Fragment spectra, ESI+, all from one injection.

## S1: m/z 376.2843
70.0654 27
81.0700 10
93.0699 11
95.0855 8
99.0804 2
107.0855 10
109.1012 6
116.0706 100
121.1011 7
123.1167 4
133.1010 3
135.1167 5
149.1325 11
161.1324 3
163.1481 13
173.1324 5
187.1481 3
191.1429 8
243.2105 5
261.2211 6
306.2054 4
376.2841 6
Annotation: Fragment formulas: 163.1481 C12H19+, 149.1325 C11H17+, 116.0706 C5H10NO2+, 107.0855 C8H11+, 93.0699 C7H9+, 70.0654 C4H8N+. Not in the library, but it fragments like FA 18:3 amide of norvaline offset by -2.0157 = -H2. So [M+H]+ of C23H37NO3. Probably two fewer hydrogens (one more ring or double bond); the site is not known. Treat the relationship as a lead only. Retention time: 5.0 min.

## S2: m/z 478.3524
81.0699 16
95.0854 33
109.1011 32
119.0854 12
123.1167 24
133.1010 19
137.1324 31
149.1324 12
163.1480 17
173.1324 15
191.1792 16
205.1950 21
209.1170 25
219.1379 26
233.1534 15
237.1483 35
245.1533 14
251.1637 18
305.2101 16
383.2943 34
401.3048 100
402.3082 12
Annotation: Assigned ions: 401.3048 C26H41O3+, 383.2943 C26H39O2+, 237.1483 C14H21O3+, 95.0854 C7H11+. Composition C28H48NO5+; not identified further. Confidence 1.00. Retention time: 5.0 min.

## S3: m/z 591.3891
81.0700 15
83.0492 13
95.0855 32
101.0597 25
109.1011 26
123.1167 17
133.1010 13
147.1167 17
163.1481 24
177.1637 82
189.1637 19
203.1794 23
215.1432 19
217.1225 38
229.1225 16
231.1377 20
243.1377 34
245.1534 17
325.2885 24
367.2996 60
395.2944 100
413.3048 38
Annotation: Assigned ions: 395.2944 C27H39O2+, 367.2996 C26H39O+, 217.1225 C14H17O2+, 177.1637 C13H21+. Likely formula C34H54O8 ([M+H]+, ion C34H55O8+). Confidence 0.98. Retention time: 5.0 min.

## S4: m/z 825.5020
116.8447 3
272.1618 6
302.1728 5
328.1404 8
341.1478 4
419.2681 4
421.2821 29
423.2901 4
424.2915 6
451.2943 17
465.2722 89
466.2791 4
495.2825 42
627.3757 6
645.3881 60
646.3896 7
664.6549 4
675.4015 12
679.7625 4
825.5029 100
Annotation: No confident match or formula. Retention time: 5.0 min.

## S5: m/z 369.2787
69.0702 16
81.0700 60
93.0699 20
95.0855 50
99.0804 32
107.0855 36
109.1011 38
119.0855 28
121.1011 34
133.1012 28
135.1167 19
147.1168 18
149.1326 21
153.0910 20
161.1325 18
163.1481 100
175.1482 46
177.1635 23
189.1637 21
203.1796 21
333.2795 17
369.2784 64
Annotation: Fragment formulas: 175.1482 C13H19+, 163.1481 C12H19+, 109.1011 C8H13+, 107.0855 C8H11+, 95.0855 C7H11+, 81.0700 C6H9+. Composition C25H37O2+; not identified further. Class: Prenol lipids. Confidence 1.00. Retention time: 5.0 min.

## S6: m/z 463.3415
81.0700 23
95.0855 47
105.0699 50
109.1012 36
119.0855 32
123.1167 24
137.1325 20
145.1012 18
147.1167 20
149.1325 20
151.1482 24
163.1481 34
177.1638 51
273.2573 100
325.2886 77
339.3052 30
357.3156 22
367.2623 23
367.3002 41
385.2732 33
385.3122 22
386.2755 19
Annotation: Peaks explained: 367.3002 C26H39O+, 325.2886 C24H37+, 273.2573 C20H33+, 177.1638 C13H21+, 105.0699 C8H9+, 95.0855 C7H11+. Composition C28H47O5+; not identified further. Confidence 0.96. Retention time: 5.0 min.

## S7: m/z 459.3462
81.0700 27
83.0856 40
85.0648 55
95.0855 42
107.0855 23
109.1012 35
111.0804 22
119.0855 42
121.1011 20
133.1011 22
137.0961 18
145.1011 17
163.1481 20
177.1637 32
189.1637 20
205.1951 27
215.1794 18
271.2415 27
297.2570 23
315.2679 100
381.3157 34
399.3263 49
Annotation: Peaks explained: 399.3263 C27H43O2+, 315.2679 C22H35O+, 119.0855 C9H11+, 95.0855 C7H11+, 85.0648 C5H9O+, 83.0856 C6H11+. Composition C29H47O4+; not identified further. Confidence 0.99. Retention time: 5.0 min.

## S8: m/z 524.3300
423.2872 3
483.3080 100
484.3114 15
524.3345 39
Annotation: Not annotated. Retention time: 5.0 min.

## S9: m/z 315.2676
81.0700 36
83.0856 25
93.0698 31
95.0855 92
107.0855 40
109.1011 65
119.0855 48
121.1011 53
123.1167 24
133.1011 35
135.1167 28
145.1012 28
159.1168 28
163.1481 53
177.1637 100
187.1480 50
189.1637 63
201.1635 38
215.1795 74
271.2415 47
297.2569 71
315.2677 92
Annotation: Peaks explained: 297.2569 C22H33+, 215.1795 C16H23+, 177.1637 C13H21+, 95.0855 C7H11+. Composition C22H35O+; not identified further. Class: Steroids and steroid derivatives. Confidence 1.00. Possibly an in-source product of S7. Retention time: 5.0 min.

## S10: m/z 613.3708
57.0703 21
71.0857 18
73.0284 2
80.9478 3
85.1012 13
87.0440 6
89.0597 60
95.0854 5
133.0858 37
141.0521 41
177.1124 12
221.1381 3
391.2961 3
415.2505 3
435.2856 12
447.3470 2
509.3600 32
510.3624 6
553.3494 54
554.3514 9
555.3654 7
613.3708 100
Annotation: Fragments: 553.3494 C32H50NaO6+, 141.0521 C5H10NaO3+, 71.0857 C5H11+, 57.0703 C4H9+. Likely formula C34H54O8 ([M+Na]+, ion C34H54NaO8+). Confidence 1.00. Retention time: 5.0 min.

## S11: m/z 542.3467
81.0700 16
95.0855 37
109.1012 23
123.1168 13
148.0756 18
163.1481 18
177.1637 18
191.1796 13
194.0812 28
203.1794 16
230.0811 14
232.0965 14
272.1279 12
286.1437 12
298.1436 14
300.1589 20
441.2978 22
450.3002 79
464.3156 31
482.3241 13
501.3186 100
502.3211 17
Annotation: Assigned ions: 501.3186 C30H45O6+, 464.3156 C30H42NO3+, 450.3002 C29H40NO3+, 194.0812 C10H12NO3+, 109.1012 C8H13+, 95.0855 C7H11+. Composition C32H48NO6+; not identified further. Confidence 0.98. Retention time: 5.0 min.

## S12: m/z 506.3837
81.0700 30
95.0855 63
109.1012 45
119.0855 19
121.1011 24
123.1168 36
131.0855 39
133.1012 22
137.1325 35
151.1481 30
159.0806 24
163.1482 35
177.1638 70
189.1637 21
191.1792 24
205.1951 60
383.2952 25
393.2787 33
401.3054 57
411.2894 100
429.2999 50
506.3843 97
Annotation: Fragment formulas: 411.2894 C27H39O3+, 205.1951 C15H25+, 177.1638 C13H21+, 95.0855 C7H11+. Likely formula C30H48O5 ([M+NH4]+, ion C30H52NO5+). Confidence 0.91. Retention time: 5.0 min.

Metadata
Source given for the study: environmental samples
Instrument: Q Exactive
Preparation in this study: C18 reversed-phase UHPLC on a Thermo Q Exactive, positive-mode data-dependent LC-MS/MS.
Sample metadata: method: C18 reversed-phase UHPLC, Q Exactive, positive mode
Title: EMP 500 Metabolomics
Repository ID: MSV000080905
